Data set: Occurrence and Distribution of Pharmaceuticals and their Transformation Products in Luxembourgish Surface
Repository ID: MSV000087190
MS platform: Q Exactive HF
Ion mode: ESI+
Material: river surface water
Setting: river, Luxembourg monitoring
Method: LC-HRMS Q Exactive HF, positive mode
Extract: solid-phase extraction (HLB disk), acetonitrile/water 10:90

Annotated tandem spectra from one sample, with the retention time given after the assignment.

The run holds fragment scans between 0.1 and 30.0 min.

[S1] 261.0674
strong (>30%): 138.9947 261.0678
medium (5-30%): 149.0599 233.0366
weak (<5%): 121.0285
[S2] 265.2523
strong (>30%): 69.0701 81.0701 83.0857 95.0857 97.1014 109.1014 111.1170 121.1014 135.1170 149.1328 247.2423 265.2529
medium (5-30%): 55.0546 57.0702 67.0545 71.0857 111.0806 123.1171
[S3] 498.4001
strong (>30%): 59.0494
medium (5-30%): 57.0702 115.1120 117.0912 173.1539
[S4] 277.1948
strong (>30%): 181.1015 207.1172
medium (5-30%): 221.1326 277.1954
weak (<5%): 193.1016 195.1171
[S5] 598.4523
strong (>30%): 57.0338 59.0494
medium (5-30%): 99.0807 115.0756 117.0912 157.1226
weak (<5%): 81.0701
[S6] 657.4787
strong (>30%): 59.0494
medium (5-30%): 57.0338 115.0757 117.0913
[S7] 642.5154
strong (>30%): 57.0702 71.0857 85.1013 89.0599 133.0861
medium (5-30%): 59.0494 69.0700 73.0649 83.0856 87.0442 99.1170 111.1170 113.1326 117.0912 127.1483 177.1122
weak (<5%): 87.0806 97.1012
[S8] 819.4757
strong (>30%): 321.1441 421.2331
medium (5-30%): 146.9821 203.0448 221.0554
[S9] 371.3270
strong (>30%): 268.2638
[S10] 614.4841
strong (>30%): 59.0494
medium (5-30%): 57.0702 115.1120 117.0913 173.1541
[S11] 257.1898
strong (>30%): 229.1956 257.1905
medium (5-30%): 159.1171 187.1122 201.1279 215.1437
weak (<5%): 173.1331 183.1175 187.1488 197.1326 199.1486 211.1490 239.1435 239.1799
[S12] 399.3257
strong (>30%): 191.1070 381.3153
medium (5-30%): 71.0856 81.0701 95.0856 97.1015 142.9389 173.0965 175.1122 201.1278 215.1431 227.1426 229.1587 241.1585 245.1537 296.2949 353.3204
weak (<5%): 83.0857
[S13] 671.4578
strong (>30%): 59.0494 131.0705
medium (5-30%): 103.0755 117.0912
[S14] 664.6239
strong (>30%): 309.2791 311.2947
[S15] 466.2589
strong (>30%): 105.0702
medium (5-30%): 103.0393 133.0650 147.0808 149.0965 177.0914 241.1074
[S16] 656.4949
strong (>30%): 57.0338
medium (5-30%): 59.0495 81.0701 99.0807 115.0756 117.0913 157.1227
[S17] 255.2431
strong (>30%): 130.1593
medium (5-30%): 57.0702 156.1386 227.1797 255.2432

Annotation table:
S1 (261.0674): Ion C15H14ClO2+, likely [M+H]+ of C15H13ClO2; structure open. Likely class: Benzene and substituted derivatives. RT 19.2 min.
Assigned peaks: m/z 261.0678 precursor | m/z 233.0366 C13H10ClO2+ loss of C2H4 | m/z 149.0599 C9H9O2+ | m/z 138.9947 C7H4ClO+ | m/z 121.0285 C7H5O2+
S2 (265.2523): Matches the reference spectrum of FA 18:1: C18H34O2, ion [M+H-H2O]+. The chain is known only by its carbons and double bonds. RT 21.5 min.
Assigned peaks: m/z 265.2529 precursor | m/z 247.2423 C18H31+ loss of H2O | m/z 149.1328 C11H17+ | m/z 135.1170 C10H15+ | m/z 123.1171 C9H15+ | m/z 121.1014 C9H13+ | m/z 111.1170 C8H15+ | m/z 111.0806 C7H11O+ | m/z 109.1014 C8H13+ | m/z 97.1014 C7H13+ | m/z 95.0857 C7H11+ | m/z 83.0857 C6H11+ | m/z 81.0701 C6H9+ | m/z 71.0857 C5H11+ | m/z 69.0701 C5H9+ | m/z 67.0545 C5H7+ | m/z 57.0702 C4H9+ | m/z 55.0546 C4H7+
S3 (498.4001): Ion C25H56NO8+, likely [M+NH4]+ of C25H52O8; structure open. Likely class: Organooxygen compounds. RT 19.4 min.
Assigned peaks: m/z 173.1539 C10H21O2+ | m/z 117.0912 C6H13O2+ | m/z 115.1120 C7H15O+ | m/z 59.0494 C3H7O+ | m/z 57.0702 C4H9+
Ranked candidates for C25H52O8 [M+NH4]+: CCCCOCC(C)OCC(C)OCC(C)OCC(C)OCC(C)OCC(C)OCC(C)O 0.25 | CCCCOC(C)COC(C)COC(C)COC(C)COC(C)COC(C)COC(C)CO 0.07 | not listed 0.68
S4 (277.1948): Precursor ion composition C21H25+; no structure assigned. RT 21.1 min.
Assigned peaks: m/z 277.1954 precursor | m/z 221.1326 C17H17+ loss of C4H8 | m/z 207.1172 C16H15+ loss of C5H10 | m/z 195.1171 C15H15+ loss of C6H10 | m/z 193.1016 C15H13+ loss of C6H12 | m/z 181.1015 C14H13+ loss of C7H12
S5 (598.4523): Ion C30H64NO10+, likely [M+NH4]+ of C30H60O10; structure open. Likely class: Organooxygen compounds. RT 19.2 min.
Assigned peaks: m/z 157.1226 C9H17O2+ | m/z 117.0912 C6H13O2+ | m/z 115.0756 C6H11O2+ | m/z 99.0807 C6H11O+ | m/z 81.0701 C6H9+ | m/z 59.0494 C3H7O+ | m/z 57.0338 C3H5O+
Ranked candidates for C30H60O10 [M+NH4]+: C=CCOCC(C)OCC(C)OCC(C)OCC(C)OCC(C)OCC(C)OCC(C)OCC(C)OCC(C)O (in silico) 0.18 | C=CCOC(C)COC(C)COC(C)COC(C)COC(C)COC(C)COC(C)COC(C)COC(C)CO (in silico) 0.05 | not listed 0.77
S6 (657.4787): PPG (11), CC(O)COC(C)COC(C)COC(C)COC(C)COC(C)COC(C)COC(C)COC(C)COC(C)COC(C)CO; C33H68O12, [M+H]+. No standard was run. Likely class: Organooxygen compounds. RT 18.9 min.
Assigned peaks: m/z 117.0913 C6H13O2+ | m/z 115.0757 C6H11O2+ | m/z 59.0494 C3H7O+ | m/z 57.0338 C3H5O+
Ranked candidates for C33H68O12 [M+H]+: PPG (11), CC(O)COC(C)COC(C)COC(C)COC(C)COC(C)COC(C)COC(C)COC(C)COC(C)COC(C)CO 0.93 | not listed 0.07
S7 (642.5154): Ion C33H72NO10+, likely [M+NH4]+ of C33H68O10; structure open. Likely class: Organooxygen compounds. RT 20.9 min.
Assigned peaks: m/z 177.1122 C8H17O4+ | m/z 133.0861 C6H13O3+ | m/z 127.1483 C9H19+ | m/z 117.0912 C6H13O2+ | m/z 113.1326 C8H17+ | m/z 111.1170 C8H15+ | m/z 99.1170 C7H15+ | m/z 97.1012 C7H13+ | m/z 89.0599 C4H9O2+ | m/z 87.0806 C5H11O+ | m/z 87.0442 C4H7O2+ | m/z 85.1013 C6H13+ | m/z 83.0856 C6H11+ | m/z 73.0649 C4H9O+ | m/z 71.0857 C5H11+ | m/z 69.0700 C5H9+ | m/z 59.0494 C3H7O+ | m/z 57.0702 C4H9+
Ranked candidates for C33H68O10 [M+NH4]+: CCCCCCCCCCCCCCCOCCOCCOCCOCCOCCOCCOCCOCCOCCO 0.30 | not listed 0.70
S8 (819.4757): Ion formula C36H78NaO14P2+; adduct and structure open. Likely class: Organic phosphoric acids and derivatives. RT 19.4 min.
Assigned peaks: m/z 421.2331 C18H39NaO7P+ | m/z 321.1441 C12H27NaO6P+ | m/z 221.0554 C6H15NaO5P+
S9 (371.3270): Ion formula C21H43N2O3+; adduct and structure open. RT 19.9 min.
Assigned peaks: m/z 268.2638 C17H34NO+
S10 (614.4841): Ion C31H68NO10+, likely [M+NH4]+ of C31H64O10; structure open. RT 19.9 min.
Assigned peaks: m/z 173.1541 C10H21O2+ | m/z 117.0913 C6H13O2+ | m/z 115.1120 C7H15O+ | m/z 59.0494 C3H7O+ | m/z 57.0702 C4H9+
Ranked candidates for C31H64O10 [M+NH4]+: CCCCOCC(C)OCC(C)OCC(C)OCC(C)OCC(C)OCC(C)OCC(C)OCC(C)OCC(C)O 0.46 | CCCCOC(C)COC(C)COC(C)COC(C)COC(C)COC(C)COC(C)COC(C)COC(C)CO 0.09 | not listed 0.45
S11 (257.1898): Ion formula C18H25O+; adduct and structure open. RT 19.5 min.
Assigned peaks: m/z 257.1905 precursor | m/z 239.1799 C18H23+ loss of H2O | m/z 229.1956 C17H25+ loss of CO | m/z 215.1437 C15H19O+ loss of C3H6 | m/z 211.1490 C16H19+ loss of C2H6O | m/z 201.1279 C14H17O+ loss of C4H8 | m/z 199.1486 C15H19+ loss of C3H6O | m/z 197.1326 C15H17+ loss of C3H8O | m/z 187.1488 C14H19+ loss of C4H6O | m/z 187.1122 C13H15O+ loss of C5H10 | m/z 183.1175 C14H15+ loss of C4H10O | m/z 173.1331 C13H17+ loss of C5H8O | m/z 159.1171 C12H15+ loss of C6H10O
S12 (399.3257): Ion formula C27H43O2+; adduct and structure open. Likely class: Steroids and steroid derivatives. RT 22.5 min.
Assigned peaks: m/z 381.3153 C27H41O+ loss of H2O | m/z 353.3204 C26H41+ loss of CH2O2 | m/z 245.1537 C16H21O2+ | m/z 241.1585 C17H21O+ | m/z 229.1587 C16H21O+ | m/z 227.1426 C16H19O+ | m/z 215.1431 C15H19O+ | m/z 201.1278 C14H17O+ | m/z 191.1070 C12H15O2+ | m/z 175.1122 C12H15O+ | m/z 173.0965 C12H13O+ | m/z 97.1015 C7H13+ | m/z 95.0856 C7H11+ | m/z 83.0857 C6H11+ | m/z 81.0701 C6H9+ | m/z 71.0856 C5H11+
S13 (671.4578): Ion formula C33H67O13+; adduct and structure open. This ion alone may not settle the call. RT 18.7 min.
Assigned peaks: m/z 131.0705 C6H11O3+ | m/z 117.0912 C6H13O2+ | m/z 103.0755 C5H11O2+ | m/z 59.0494 C3H7O+
S14 (664.6239): Ion formula C42H82NO4+; adduct and structure open. RT 21.0 min.
Assigned peaks: m/z 311.2947 C20H39O2+ | m/z 309.2791 C20H37O2+
S15 (466.2589): Ion C28H36NO5+, likely [M+NH4]+ of C28H32O5; structure open. RT 19.8 min.
Assigned peaks: m/z 241.1074 C12H17O5+ | m/z 177.0914 C11H13O2+ | m/z 149.0965 C10H13O+ | m/z 147.0808 C10H11O+ | m/z 133.0650 C9H9O+ | m/z 105.0702 C8H9+ | m/z 103.0393 C4H7O3+
S16 (656.4949): Ion C33H70NO11+, likely [M+NH4]+ of C33H66O11; structure open. Likely class: Organooxygen compounds. RT 19.5 min.
Assigned peaks: m/z 157.1227 C9H17O2+ | m/z 117.0913 C6H13O2+ | m/z 115.0756 C6H11O2+ | m/z 99.0807 C6H11O+ | m/z 81.0701 C6H9+ | m/z 59.0495 C3H7O+ | m/z 57.0338 C3H5O+
Ranked candidates for C33H66O11 [M+NH4]+: C=CCOCC(C)OCC(C)OCC(C)OCC(C)OCC(C)OCC(C)OCC(C)OCC(C)OCC(C)OCC(C)O (in silico) 0.10 | C=CCOC(C)COC(C)COC(C)COC(C)COC(C)COC(C)COC(C)COC(C)COC(C)COC(C)CO (in silico) 0.08 | CCC(C)(C)C(=O)OCC(C)OCC(C)OCC(C)OCC(C)OCC(C)OCC(C)OCC(C)OCC(C)OCC(C)O 0.03 | C=CCOCCCOCCCOCCCOCCCOCCCOCCCOCCCOCCCOCCCOCC(C)O 0.03 | not listed 0.76
S17 (255.2431): Ion C15H31N2O+, likely [M+H]+ of C15H30N2O; structure open. Likely class: Organic carbonic acids and derivatives. RT 19.1 min.
Assigned peaks: m/z 255.2432 precursor | m/z 156.1386 C9H18NO+ loss of C6H13N | m/z 130.1593 C8H20N+ | m/z 57.0702 C4H9+
Ranked candidates for C15H30N2O [M+H]+: 1,1-dibutyl-3-cyclohexylurea, CCCCN(CCCC)C(=O)NC1CCCCC1 0.32 | 3-cyclohexyl-1,1-bis(2-methylpropyl)urea, CC(C)CN(CC(C)C)C(=O)NC1CCCCC1 0.17 | not listed 0.51
